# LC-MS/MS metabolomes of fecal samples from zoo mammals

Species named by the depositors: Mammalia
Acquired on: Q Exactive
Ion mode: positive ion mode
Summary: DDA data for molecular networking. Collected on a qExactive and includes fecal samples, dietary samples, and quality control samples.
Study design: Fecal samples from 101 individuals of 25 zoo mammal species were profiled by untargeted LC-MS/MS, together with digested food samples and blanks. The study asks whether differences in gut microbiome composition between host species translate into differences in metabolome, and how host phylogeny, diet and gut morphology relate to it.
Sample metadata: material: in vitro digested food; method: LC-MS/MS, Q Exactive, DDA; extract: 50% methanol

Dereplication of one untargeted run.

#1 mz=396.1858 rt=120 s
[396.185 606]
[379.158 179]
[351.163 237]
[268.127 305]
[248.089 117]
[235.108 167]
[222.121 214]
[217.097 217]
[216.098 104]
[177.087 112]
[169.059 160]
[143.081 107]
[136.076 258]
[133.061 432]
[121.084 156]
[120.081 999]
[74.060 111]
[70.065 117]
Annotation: C15H27N5NaO6+; most likely C15H27N5O6 as [M+Na]+. No structure assigned.
Peaks: 396.185 precursor; 379.158 C15H24N4NaO6+ (NH3 lost); 351.163 C14H24N4NaO5+ (CH3NO lost); 268.127 C10H19N3NaO4+; 248.089 C11H15NNaO4+; 235.108 C12H15N2O3+; 222.121 C9H17N3NaO2+; 217.097 C12H13N2O2+; 216.098 C8H14N3O4+; 177.087 C6H13N2O4+; 169.059 C5H10N2NaO3+; 143.081 C6H11N2O2+; 136.076 C8H10NO+; 133.061 C4H9N2O3+; 120.081 C8H10N+; 74.060 C3H8NO+; 70.065 C4H8N+

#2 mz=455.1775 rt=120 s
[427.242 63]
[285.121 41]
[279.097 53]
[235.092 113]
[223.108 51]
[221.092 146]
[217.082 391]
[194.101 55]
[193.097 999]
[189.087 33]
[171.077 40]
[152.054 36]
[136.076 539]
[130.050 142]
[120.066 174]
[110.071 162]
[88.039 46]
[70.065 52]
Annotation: C19H27N4O9+; most likely C19H26N4O9 as [M+H]+. No structure assigned. Class: Polypeptides.
Ranked candidates for C19H26N4O9 [M+H]+: CC(O)C(NC(=O)C(CC(=O)O)NC(=O)C(Cc1ccc(O)cc1)NC(=O)CN)C(=O)O (in silico), p=22%; something else, p=78%
Peaks: 279.097 C13H15N2O5+; 235.092 C8H15N2O6+; 223.108 C11H15N2O3+; 221.092 C11H13N2O3+; 217.082 C8H13N2O5+; 193.097 C10H13N2O2+; 171.077 C7H11N2O3+; 136.076 C8H10NO+; 130.050 C5H8NO3+; 120.066 C4H10NO3+; 110.071 C5H8N3+; 88.039 C3H6NO2+; 70.065 C4H8N+

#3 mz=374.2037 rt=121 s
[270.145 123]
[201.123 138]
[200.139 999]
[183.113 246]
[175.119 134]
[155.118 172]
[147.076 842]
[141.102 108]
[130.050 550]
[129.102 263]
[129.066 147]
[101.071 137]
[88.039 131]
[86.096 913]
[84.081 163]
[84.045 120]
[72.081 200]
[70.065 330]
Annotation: C15H28N5O6+; most likely C15H27N5O6 as [M+H]+. No structure assigned. Class: Polypeptides.
Peaks: 270.145 C12H20N3O4+; 201.123 C9H17N2O3+; 200.139 C9H18N3O2+; 183.113 C9H15N2O2+; 175.119 C6H15N4O2+; 155.118 C8H15N2O+; 147.076 C5H11N2O3+; 141.102 C7H13N2O+; 130.050 C5H8NO3+; 129.102 C6H13N2O+; 129.066 C5H9N2O2+; 101.071 C4H9N2O+; 88.039 C3H6NO2+; 86.096 C5H12N+; 84.081 C5H10N+; 84.045 C4H6NO+; 72.081 C4H10N+; 70.065 C4H8N+

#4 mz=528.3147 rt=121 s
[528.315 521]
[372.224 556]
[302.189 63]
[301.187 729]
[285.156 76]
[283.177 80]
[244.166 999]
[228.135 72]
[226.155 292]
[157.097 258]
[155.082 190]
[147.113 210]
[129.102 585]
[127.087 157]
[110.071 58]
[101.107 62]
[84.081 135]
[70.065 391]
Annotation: C23H42N7O7+; most likely C23H41N7O7 as [M+H]+. No structure assigned. Class: Polypeptides.
Peaks: 528.315 precursor; 372.224 C16H30N5O5+; 301.187 C13H25N4O4+; 285.156 C12H21N4O4+; 283.177 C13H23N4O3+; 244.166 C11H22N3O3+; 228.135 C10H18N3O3+; 226.155 C11H20N3O2+; 157.097 C7H13N2O2+; 155.082 C7H11N2O2+; 147.113 C6H15N2O2+; 129.102 C6H13N2O+; 127.087 C6H11N2O+; 110.071 C5H8N3+; 101.107 C5H13N2+; 84.081 C5H10N+; 70.065 C4H8N+

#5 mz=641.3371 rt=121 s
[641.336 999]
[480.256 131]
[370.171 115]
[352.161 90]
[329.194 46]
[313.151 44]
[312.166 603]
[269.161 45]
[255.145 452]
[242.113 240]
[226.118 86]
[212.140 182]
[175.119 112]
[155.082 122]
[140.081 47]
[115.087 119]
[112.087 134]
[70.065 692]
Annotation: C26H45N10O9+; most likely C26H44N10O9 as [M+H]+. No structure assigned. Class: Polypeptides.
Peaks: 641.336 precursor; 480.256 C21H34N7O6+; 370.171 C15H24N5O6+; 269.161 C12H21N4O3+; 255.145 C11H19N4O3+; 242.113 C10H16N3O4+; 226.118 C10H16N3O3+; 212.140 C10H18N3O2+; 175.119 C6H15N4O2+; 155.082 C7H11N2O2+; 140.081 C6H10N3O+; 115.087 C5H11N2O+; 112.087 C5H10N3+; 70.065 C4H8N+

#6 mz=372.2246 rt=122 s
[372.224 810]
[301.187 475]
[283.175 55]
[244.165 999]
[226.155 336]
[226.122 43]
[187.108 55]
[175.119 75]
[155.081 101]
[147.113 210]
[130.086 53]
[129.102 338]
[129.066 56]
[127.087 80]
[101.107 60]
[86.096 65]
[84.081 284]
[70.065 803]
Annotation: Ion formula C16H30N5O5+; adduct and structure open. Class: Polypeptides.
Peaks: 372.224 precursor; 301.187 C13H25N4O4+ (C3H5NO lost); 244.165 C11H22N3O3+; 226.155 C11H20N3O2+; 187.108 C8H15N2O3+; 175.119 C6H15N4O2+; 155.081 C7H11N2O2+; 147.113 C6H15N2O2+; 130.086 C6H12NO2+; 129.102 C6H13N2O+; 129.066 C5H9N2O2+; 127.087 C6H11N2O+; 101.107 C5H13N2+; 86.096 C5H12N+; 84.081 C5H10N+; 70.065 C4H8N+

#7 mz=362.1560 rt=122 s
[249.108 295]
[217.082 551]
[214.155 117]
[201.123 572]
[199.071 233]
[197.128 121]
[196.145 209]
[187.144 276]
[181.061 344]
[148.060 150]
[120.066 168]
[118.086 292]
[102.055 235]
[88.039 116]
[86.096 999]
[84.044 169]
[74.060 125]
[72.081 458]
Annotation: C14H24N3O8+; most likely C14H23N3O8 as [M+H]+. No structure assigned.
Peaks: 249.108 C9H17N2O6+; 217.082 C8H13N2O5+; 214.155 C10H20N3O2+; 201.123 C9H17N2O3+; 199.071 C8H11N2O4+; 197.128 C10H17N2O2+; 196.145 C10H18N3O+; 187.144 C9H19N2O2+; 181.061 C8H9N2O3+; 148.060 C5H10NO4+; 120.066 C4H10NO3+; 118.086 C5H12NO2+; 102.055 C4H8NO2+; 88.039 C3H6NO2+; 86.096 C5H12N+; 84.044 C4H6NO+; 74.060 C3H8NO+; 72.081 C4H10N+

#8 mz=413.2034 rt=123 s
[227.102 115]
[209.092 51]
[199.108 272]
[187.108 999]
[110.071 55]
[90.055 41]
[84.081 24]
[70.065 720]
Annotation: C18H29N4O7+; most likely C18H28N4O7 as [M+H]+. No structure assigned. Class: Polypeptides.
Ranked candidates for C18H28N4O7 [M+H]+: CC(NC(=O)C1CCCN1C(=O)C(CCC(=O)O)NC(=O)C1CCCN1)C(=O)O (in silico), p=20%; something else, p=80%
Peaks: 227.102 C10H15N2O4+; 209.092 C10H13N2O3+; 199.108 C9H15N2O3+; 187.108 C8H15N2O3+; 110.071 C5H8N3+; 90.055 C3H8NO2+; 70.065 C4H8N+

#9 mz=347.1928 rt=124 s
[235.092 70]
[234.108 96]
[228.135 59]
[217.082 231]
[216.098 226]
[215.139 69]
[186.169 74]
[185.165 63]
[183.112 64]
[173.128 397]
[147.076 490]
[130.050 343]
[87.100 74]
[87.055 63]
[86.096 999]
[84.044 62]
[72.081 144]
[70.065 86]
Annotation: C14H27N4O6+; most likely C14H26N4O6 as [M+H]+. No structure assigned. Class: Polypeptides.
Peaks: 235.092 C8H15N2O6+; 234.108 C8H16N3O5+; 228.135 C10H18N3O3+; 217.082 C8H13N2O5+; 216.098 C8H14N3O4+; 215.139 C10H19N2O3+; 185.165 C10H21N2O+; 183.112 C9H15N2O2+; 173.128 C8H17N2O2+; 147.076 C5H11N2O3+; 130.050 C5H8NO3+; 87.055 C3H7N2O+; 86.096 C5H12N+; 84.044 C4H6NO+; 72.081 C4H10N+; 70.065 C4H8N+

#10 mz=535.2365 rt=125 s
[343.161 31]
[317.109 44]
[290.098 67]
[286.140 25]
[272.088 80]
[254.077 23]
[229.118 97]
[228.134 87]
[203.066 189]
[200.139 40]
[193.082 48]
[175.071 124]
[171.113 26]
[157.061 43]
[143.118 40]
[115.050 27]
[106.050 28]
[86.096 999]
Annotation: C20H35N6O11+; most likely C20H34N6O11 as [M+H]+. No structure assigned. Class: Polypeptides.
Peaks: 317.109 C11H17N4O7+; 290.098 C10H16N3O7+; 272.088 C10H14N3O6+; 229.118 C10H17N2O4+; 228.134 C10H18N3O3+; 203.066 C7H11N2O5+; 200.139 C9H18N3O2+; 193.082 C6H13N2O5+; 175.071 C6H11N2O4+; 157.061 C6H9N2O3+; 143.118 C7H15N2O+; 86.096 C5H12N+

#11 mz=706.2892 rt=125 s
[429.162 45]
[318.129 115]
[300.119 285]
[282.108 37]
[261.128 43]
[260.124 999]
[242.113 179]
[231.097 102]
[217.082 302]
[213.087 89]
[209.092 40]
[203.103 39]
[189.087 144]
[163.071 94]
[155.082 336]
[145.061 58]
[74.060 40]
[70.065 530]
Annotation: C27H44N7O15+; most likely C27H43N7O15 as [M+H]+. No structure assigned. Class: Polypeptides.
Peaks: 318.129 C12H20N3O7+; 300.119 C12H18N3O6+; 260.124 C10H18N3O5+; 242.113 C10H16N3O4+; 231.097 C9H15N2O5+; 217.082 C8H13N2O5+; 213.087 C9H13N2O4+; 209.092 C10H13N2O3+; 189.087 C7H13N2O4+; 163.071 C5H11N2O4+; 155.082 C7H11N2O2+; 145.061 C5H9N2O3+; 70.065 C4H8N+

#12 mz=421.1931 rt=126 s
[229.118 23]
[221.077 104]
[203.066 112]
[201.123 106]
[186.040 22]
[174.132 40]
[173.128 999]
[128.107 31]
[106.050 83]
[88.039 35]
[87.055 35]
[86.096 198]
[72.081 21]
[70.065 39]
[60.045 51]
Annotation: C16H29N4O9+; most likely C16H28N4O9 as [M+H]+. No structure assigned. Class: Polypeptides.
Ranked candidates for C16H28N4O9 [M+H]+: CC(C)CC(NC(=O)C(N)CO)C(=O)NC(CC(=O)O)C(=O)NC(CO)C(=O)O (in silico), p=6%; CCC(C)C(NC(=O)C(N)CO)C(=O)NC(CC(=O)O)C(=O)NC(CO)C(=O)O (in silico), p=4%; something else, p=90%
Peaks: 221.077 C7H13N2O6+; 203.066 C7H11N2O5+; 201.123 C9H17N2O3+; 173.128 C8H17N2O2+; 106.050 C3H8NO3+; 86.096 C5H12N+; 60.045 C2H6NO+

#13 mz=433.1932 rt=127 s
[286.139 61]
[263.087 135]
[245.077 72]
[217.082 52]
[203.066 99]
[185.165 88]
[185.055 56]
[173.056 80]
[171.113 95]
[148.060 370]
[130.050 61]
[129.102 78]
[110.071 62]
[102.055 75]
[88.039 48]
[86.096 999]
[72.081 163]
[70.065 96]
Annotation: C17H29N4O9+; most likely C17H28N4O9 as [M+H]+. No structure assigned. Class: Polypeptides.
Ranked candidates for C17H28N4O9 [M+H]+: CCC(C)C(N)C(=O)NCC(=O)NC(CC(=O)O)C(=O)NC(CCC(=O)O)C(=O)O (in silico), p=12%; something else, p=88%
Peaks: 286.139 C12H20N3O5+; 263.087 C9H15N2O7+; 245.077 C9H13N2O6+; 217.082 C8H13N2O5+; 203.066 C7H11N2O5+; 185.165 C10H21N2O+; 185.055 C7H9N2O4+; 173.056 C6H9N2O4+; 171.113 C8H15N2O2+; 148.060 C5H10NO4+; 130.050 C5H8NO3+; 129.102 C6H13N2O+; 110.071 C5H8N3+; 102.055 C4H8NO2+; 88.039 C3H6NO2+; 86.096 C5H12N+; 72.081 C4H10N+; 70.065 C4H8N+

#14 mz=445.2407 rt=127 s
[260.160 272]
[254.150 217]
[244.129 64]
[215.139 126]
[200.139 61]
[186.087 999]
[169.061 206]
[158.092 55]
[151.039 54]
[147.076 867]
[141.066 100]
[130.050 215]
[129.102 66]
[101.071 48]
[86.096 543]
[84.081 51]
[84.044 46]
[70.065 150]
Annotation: C18H33N6O7+; most likely C18H32N6O7 as [M+H]+. No structure assigned. Class: Polypeptides.
Peaks: 260.160 C11H22N3O4+; 254.150 C12H20N3O3+; 244.129 C10H18N3O4+; 215.139 C10H19N2O3+; 200.139 C9H18N3O2+; 186.087 C7H12N3O3+; 169.061 C7H9N2O3+; 158.092 C6H12N3O2+; 151.039 C8H7O3+; 147.076 C5H11N2O3+; 141.066 C6H9N2O2+; 130.050 C5H8NO3+; 129.102 C6H13N2O+; 101.071 C4H9N2O+; 86.096 C5H12N+; 84.081 C5H10N+; 84.044 C4H6NO+; 70.065 C4H8N+

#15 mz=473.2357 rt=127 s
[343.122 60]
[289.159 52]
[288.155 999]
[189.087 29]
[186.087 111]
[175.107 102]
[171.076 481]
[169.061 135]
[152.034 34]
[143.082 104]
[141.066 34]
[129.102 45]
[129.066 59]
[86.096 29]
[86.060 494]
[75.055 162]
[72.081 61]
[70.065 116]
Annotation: C19H33N6O8+; most likely C19H32N6O8 as [M+H]+. No structure assigned. Class: Carboxylic acids and derivatives.
Ranked candidates for C19H32N6O8 [M+H]+: CC(C)C(NC(=O)CNC(=O)C1CC(O)CN1C(=O)C(CCC(N)=O)NC(=O)CN)C(=O)O (in silico), p=17%; something else, p=83%
Peaks: 288.155 C12H22N3O5+; 186.087 C7H12N3O3+; 175.107 C7H15N2O3+; 171.076 C7H11N2O3+; 169.061 C7H9N2O3+; 143.082 C6H11N2O2+; 129.102 C6H13N2O+; 129.066 C5H9N2O2+; 86.060 C4H8NO+; 75.055 C2H7N2O+; 72.081 C4H10N+; 70.065 C4H8N+

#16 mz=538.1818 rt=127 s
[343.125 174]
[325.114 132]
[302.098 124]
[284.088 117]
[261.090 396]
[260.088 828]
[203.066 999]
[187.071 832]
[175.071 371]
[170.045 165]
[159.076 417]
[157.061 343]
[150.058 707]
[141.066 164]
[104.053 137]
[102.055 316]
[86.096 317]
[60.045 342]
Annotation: C19H32N5O11S+; most likely C19H31N5O11S as [M+H]+. No structure assigned. Class: Polypeptides.
Ranked candidates for C19H31N5O11S [M+H]+: CSCCC(NC(=O)C(CCC(=O)O)NC(=O)CNC(=O)C(CC(=O)O)NC(=O)C(N)CO)C(=O)O (in silico), p=19%; something else, p=81%
Peaks: 343.125 C13H19N4O7+; 302.098 C11H16N3O7+; 284.088 C11H14N3O6+; 260.088 C9H14N3O6+; 203.066 C7H11N2O5+; 187.071 C7H11N2O4+; 175.071 C6H11N2O4+; 170.045 C7H8NO4+; 159.076 C6H11N2O3+; 157.061 C6H9N2O3+; 150.058 C5H12NO2S+; 141.066 C6H9N2O2+; 104.053 C4H10NS+; 102.055 C4H8NO2+; 86.096 C5H12N+; 60.045 C2H6NO+

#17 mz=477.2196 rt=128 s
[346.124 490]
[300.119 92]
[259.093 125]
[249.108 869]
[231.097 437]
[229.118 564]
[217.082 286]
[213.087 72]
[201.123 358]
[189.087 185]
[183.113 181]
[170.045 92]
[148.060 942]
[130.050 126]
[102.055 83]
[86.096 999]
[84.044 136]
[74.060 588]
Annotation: C19H33N4O10+; most likely C19H32N4O10 as [M+H]+. No structure assigned. Class: Polypeptides.
Ranked candidates for C19H32N4O10 [M+H]+: CC(C)CC(N)C(=O)NC(CC(=O)O)C(=O)NC(C(=O)NC(CCC(=O)O)C(=O)O)C(C)O (in silico), p=15%; something else, p=85%
Peaks: 346.124 C13H20N3O8+; 300.119 C12H18N3O6+; 259.093 C10H15N2O6+; 249.108 C9H17N2O6+; 231.097 C9H15N2O5+; 229.118 C10H17N2O4+; 217.082 C8H13N2O5+; 213.087 C9H13N2O4+; 201.123 C9H17N2O3+; 189.087 C7H13N2O4+; 183.113 C9H15N2O2+; 170.045 C7H8NO4+; 148.060 C5H10NO4+; 130.050 C5H8NO3+; 102.055 C4H8NO2+; 86.096 C5H12N+; 84.044 C4H6NO+; 74.060 C3H8NO+

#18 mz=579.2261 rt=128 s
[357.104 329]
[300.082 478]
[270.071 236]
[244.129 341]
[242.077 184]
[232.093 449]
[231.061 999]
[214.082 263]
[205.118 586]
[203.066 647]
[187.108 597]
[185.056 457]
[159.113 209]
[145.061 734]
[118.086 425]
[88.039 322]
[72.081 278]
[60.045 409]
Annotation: C21H35N6O13+; most likely C21H34N6O13 as [M+H]+. No structure assigned. Class: Polypeptides.
Ranked candidates for C21H34N6O13 [M+H]+: CC(C)C(NC(=O)C(CO)NC(=O)CNC(=O)C(CO)NC(=O)C(CC(=O)O)NC(=O)C(N)CC(=O)O)C(=O)O (in silico), p=17%; something else, p=83%
Peaks: 300.082 C11H14N3O7+; 270.071 C10H12N3O6+; 244.129 C10H18N3O4+; 242.077 C9H12N3O5+; 232.093 C8H14N3O5+; 231.061 C8H11N2O6+; 214.082 C8H12N3O4+; 205.118 C8H17N2O4+; 203.066 C7H11N2O5+; 187.108 C8H15N2O3+; 185.056 C7H9N2O4+; 159.113 C7H15N2O2+; 145.061 C5H9N2O3+; 118.086 C5H12NO2+; 88.039 C3H6NO2+; 72.081 C4H10N+; 60.045 C2H6NO+

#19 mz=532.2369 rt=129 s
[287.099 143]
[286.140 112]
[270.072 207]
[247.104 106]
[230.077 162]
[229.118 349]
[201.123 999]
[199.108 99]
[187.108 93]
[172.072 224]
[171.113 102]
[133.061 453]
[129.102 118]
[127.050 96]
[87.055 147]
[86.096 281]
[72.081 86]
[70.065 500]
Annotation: C20H34N7O10+; most likely C20H33N7O10 as [M+H]+. No structure assigned. Class: Polypeptides.
Ranked candidates for C20H33N7O10 [M+H]+: CC(C)CC(NC(=O)C(N)CC(=O)O)C(=O)NCC(=O)NC(CC(N)=O)C(=O)NC(CC(N)=O)C(=O)O (in silico), p=15%; something else, p=85%
Peaks: 287.099 C10H15N4O6+; 270.072 C10H12N3O6+; 247.104 C8H15N4O5+; 230.077 C8H12N3O5+; 229.118 C10H17N2O4+; 201.123 C9H17N2O3+; 199.108 C9H15N2O3+; 187.108 C8H15N2O3+; 172.072 C6H10N3O3+; 171.113 C8H15N2O2+; 133.061 C4H9N2O3+; 129.102 C6H13N2O+; 127.050 C5H7N2O2+; 87.055 C3H7N2O+; 86.096 C5H12N+; 72.081 C4H10N+; 70.065 C4H8N+

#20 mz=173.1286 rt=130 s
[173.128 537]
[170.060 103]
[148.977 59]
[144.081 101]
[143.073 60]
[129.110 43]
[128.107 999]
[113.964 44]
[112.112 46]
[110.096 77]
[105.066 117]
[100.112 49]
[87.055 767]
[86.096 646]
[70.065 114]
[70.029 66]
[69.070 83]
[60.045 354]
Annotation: Ion formula C8H17N2O2+; adduct and structure open. Class: Carboxylic acids and derivatives.
Peaks: 173.128 precursor; 128.107 C7H14NO+ (CH3NO lost); 112.112 C7H14N+ (CH3NO2 lost); 110.096 C7H12N+ (CH5NO2 lost); 105.066 C3H9N2O2+ (C5H8 lost); 100.112 C6H14N+ (C2H3NO2 lost); 87.055 C3H7N2O+ (C5H10O lost); 86.096 C5H12N+ (C3H5NO2 lost); 70.065 C4H8N+; 70.029 C3H4NO+; 69.070 C5H9+; 60.045 C2H6NO+

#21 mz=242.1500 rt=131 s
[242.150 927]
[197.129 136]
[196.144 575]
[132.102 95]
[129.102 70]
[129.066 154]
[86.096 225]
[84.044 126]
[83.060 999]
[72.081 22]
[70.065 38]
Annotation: Ion formula C11H20N3O3+; adduct and structure open. Class: Carboxylic acids and derivatives.
Peaks: 242.150 precursor; 197.129 C10H17N2O2+ (CH3NO lost); 196.144 C10H18N3O+ (CH2O2 lost); 132.102 C6H14NO2+; 129.102 C6H13N2O+; 129.066 C5H9N2O2+; 86.096 C5H12N+; 84.044 C4H6NO+; 83.060 C4H7N2+

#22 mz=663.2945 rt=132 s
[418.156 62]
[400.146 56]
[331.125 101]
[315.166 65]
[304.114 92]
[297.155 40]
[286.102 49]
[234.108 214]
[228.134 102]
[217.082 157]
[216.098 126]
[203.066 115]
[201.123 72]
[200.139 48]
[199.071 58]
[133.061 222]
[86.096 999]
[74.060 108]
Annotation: C25H43N8O13+; most likely C25H42N8O13 as [M+H]+. No structure assigned.
Peaks: 304.114 C11H18N3O7+; 234.108 C8H16N3O5+; 228.134 C10H18N3O3+; 217.082 C8H13N2O5+; 216.098 C8H14N3O4+; 203.066 C7H11N2O5+; 201.123 C9H17N2O3+; 200.139 C9H18N3O2+; 199.071 C8H11N2O4+; 133.061 C4H9N2O3+; 86.096 C5H12N+; 74.060 C3H8NO+

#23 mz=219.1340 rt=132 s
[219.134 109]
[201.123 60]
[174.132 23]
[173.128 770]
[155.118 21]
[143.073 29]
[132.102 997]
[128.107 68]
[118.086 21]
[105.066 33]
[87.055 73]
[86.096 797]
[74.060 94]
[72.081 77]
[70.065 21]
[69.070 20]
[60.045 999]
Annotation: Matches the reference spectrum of Serylleucine. Formula C9H18N2O4, ion [M+H]+, structure CC(C)CC(NC(=O)C(N)CO)C(=O)O. Alternative with the same formula: Ser-Ile (CCC(C)C(NC(=O)C(N)CO)C(=O)O). (Organic acids and derivatives > Carboxylic acids and derivatives).
Peaks: 219.134 precursor; 201.123 C9H17N2O3+ (H2O lost); 173.128 C8H17N2O2+ (CH2O2 lost); 155.118 C8H15N2O+ (CH2O2 + H2O lost); 132.102 C6H14NO2+ (C3H5NO2 lost); 128.107 C7H14NO+ (C2H5NO3 lost); 105.066 C3H9N2O2+; 87.055 C3H7N2O+; 86.096 C5H12N+; 74.060 C3H8NO+; 72.081 C4H10N+; 70.065 C4H8N+; 69.070 C5H9+; 60.045 C2H6NO+

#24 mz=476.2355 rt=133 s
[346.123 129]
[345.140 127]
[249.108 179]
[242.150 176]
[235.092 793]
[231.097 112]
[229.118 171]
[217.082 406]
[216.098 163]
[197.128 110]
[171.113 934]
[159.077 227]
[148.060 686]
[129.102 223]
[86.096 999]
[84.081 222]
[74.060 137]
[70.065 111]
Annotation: C19H34N5O9+; most likely C19H33N5O9 as [M+H]+. No structure assigned. Class: Polypeptides.
Peaks: 345.140 C13H21N4O7+; 249.108 C9H17N2O6+; 242.150 C11H20N3O3+; 235.092 C8H15N2O6+; 231.097 C9H15N2O5+; 229.118 C10H17N2O4+; 217.082 C8H13N2O5+; 216.098 C8H14N3O4+; 197.128 C10H17N2O2+; 171.113 C8H15N2O2+; 159.077 C6H11N2O3+; 148.060 C5H10NO4+; 129.102 C6H13N2O+; 86.096 C5H12N+; 84.081 C5H10N+; 74.060 C3H8NO+; 70.065 C4H8N+

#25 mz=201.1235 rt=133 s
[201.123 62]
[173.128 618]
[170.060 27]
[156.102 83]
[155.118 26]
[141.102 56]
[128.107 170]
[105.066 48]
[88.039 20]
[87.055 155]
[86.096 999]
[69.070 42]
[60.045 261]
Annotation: Ion formula C9H17N2O3+; adduct and structure open. Class: Carboxylic acids and derivatives.
Peaks: 201.123 precursor; 173.128 C8H17N2O2+ (CO lost); 156.102 C8H14NO2+ (CH3NO lost); 141.102 C7H13N2O+ (C2H4O2 lost); 128.107 C7H14NO+ (C2H3NO2 lost); 105.066 C3H9N2O2+ (C6H8O lost); 87.055 C3H7N2O+; 86.096 C5H12N+; 69.070 C5H9+; 60.045 C2H6NO+

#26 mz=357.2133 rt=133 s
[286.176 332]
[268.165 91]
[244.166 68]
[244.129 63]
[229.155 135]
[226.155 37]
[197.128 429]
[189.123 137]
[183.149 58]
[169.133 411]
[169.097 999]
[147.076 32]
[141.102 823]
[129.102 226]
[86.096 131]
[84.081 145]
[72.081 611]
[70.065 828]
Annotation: C16H29N4O5+; most likely C16H28N4O5 as [M+H]+. No structure assigned. Class: Polypeptides.
Ranked candidates for C16H28N4O5 [M+H]+: CC(N)C(=O)N1CCCC1C(=O)NC(C(=O)NC(C)C(=O)O)C(C)C (in silico), p=19%; something else, p=81%
Peaks: 286.176 C13H24N3O4+ (C3H5NO lost); 268.165 C13H22N3O3+ (C3H7NO2 lost); 244.166 C11H22N3O3+; 244.129 C10H18N3O4+; 229.155 C11H21N2O3+; 197.128 C10H17N2O2+; 189.123 C8H17N2O3+; 183.149 C10H19N2O+; 169.133 C9H17N2O+; 169.097 C8H13N2O2+; 141.102 C7H13N2O+; 129.102 C6H13N2O+; 86.096 C5H12N+; 84.081 C5H10N+; 72.081 C4H10N+; 70.065 C4H8N+

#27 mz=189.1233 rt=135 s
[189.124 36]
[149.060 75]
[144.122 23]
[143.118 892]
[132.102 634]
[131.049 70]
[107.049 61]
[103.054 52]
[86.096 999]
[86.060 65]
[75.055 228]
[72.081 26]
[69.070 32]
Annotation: C8H17N2O3+; most likely C8H16N2O3 as [M+H]+. No structure assigned. Class: Carboxylic acids and derivatives.
Ranked candidates for C8H16N2O3 [M+H]+: Gly-Ile, CCC(C)C(NC(=O)CN)C(=O)O, p=15%; Gly-Leu, CC(C)CC(NC(=O)CN)C(=O)O, p=12%; something else, p=73%
Peaks: 189.124 precursor; 143.118 C7H15N2O+ (CH2O2 lost); 132.102 C6H14NO2+ (C2H3NO lost); 107.049 C7H7O+ (CH10N2O2 lost); 86.096 C5H12N+; 86.060 C4H8NO+; 75.055 C2H7N2O+

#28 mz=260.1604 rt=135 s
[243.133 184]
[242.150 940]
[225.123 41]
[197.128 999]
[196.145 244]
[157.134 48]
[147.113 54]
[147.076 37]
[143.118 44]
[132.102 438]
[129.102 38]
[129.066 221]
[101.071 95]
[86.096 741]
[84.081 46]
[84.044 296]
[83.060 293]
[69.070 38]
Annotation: C11H22N3O4+; most likely C11H21N3O4 as [M+H]+. No structure assigned. Class: Carboxylic acids and derivatives.
Ranked candidates for C11H21N3O4 [M+H]+: Gln-Ile, CCC(C)C(NC(=O)C(N)CCC(N)=O)C(=O)O, p=10%; Gln-Leu, CC(C)CC(NC(=O)C(N)CCC(N)=O)C(=O)O, p=6%; something else, p=84%
Peaks: 243.133 C11H19N2O4+ (NH3 lost); 242.150 C11H20N3O3+ (H2O lost); 225.123 C11H17N2O3+ (H2O + NH3 lost); 197.128 C10H17N2O2+ (CH5NO2 lost); 196.145 C10H18N3O+ (CH2O2 + H2O lost); 157.134 C8H17N2O+; 147.113 C6H15N2O2+; 143.118 C7H15N2O+; 132.102 C6H14NO2+; 129.066 C5H9N2O2+; 101.071 C4H9N2O+; 86.096 C5H12N+; 84.081 C5H10N+; 84.044 C4H6NO+; 83.060 C4H7N2+

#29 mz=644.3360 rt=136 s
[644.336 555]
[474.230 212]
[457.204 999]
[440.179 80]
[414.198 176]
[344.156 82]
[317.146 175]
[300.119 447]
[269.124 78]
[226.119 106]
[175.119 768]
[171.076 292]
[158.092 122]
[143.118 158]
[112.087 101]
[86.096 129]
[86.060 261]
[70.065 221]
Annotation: C26H46N9O10+; most likely C26H45N9O10 as [M+H]+. No structure assigned.
Ranked candidates for C26H45N9O10 [M+H]+: CC(C)CC(NC(=O)CN)C(=O)N1CC(O)CC1C(=O)NCC(=O)NC(CCC(=O)O)C(=O)NC(CCCN=C(N)N)C(=O)O, p=11%; CCC(C)C(NC(=O)CN)C(=O)N1CC(O)CC1C(=O)NCC(=O)NC(CCC(=O)O)C(=O)NC(CCCNC(=N)N)C(=O)O (in silico), p=3%; something else, p=86%
Peaks: 644.336 precursor; 474.230 C18H32N7O8+; 457.204 C18H29N6O8+; 414.198 C17H28N5O7+; 317.146 C12H21N4O6+; 300.119 C12H18N3O6+; 226.119 C10H16N3O3+; 175.119 C6H15N4O2+; 171.076 C7H11N2O3+; 158.092 C6H12N3O2+; 143.118 C7H15N2O+; 112.087 C5H10N3+; 86.096 C5H12N+; 86.060 C4H8NO+; 70.065 C4H8N+
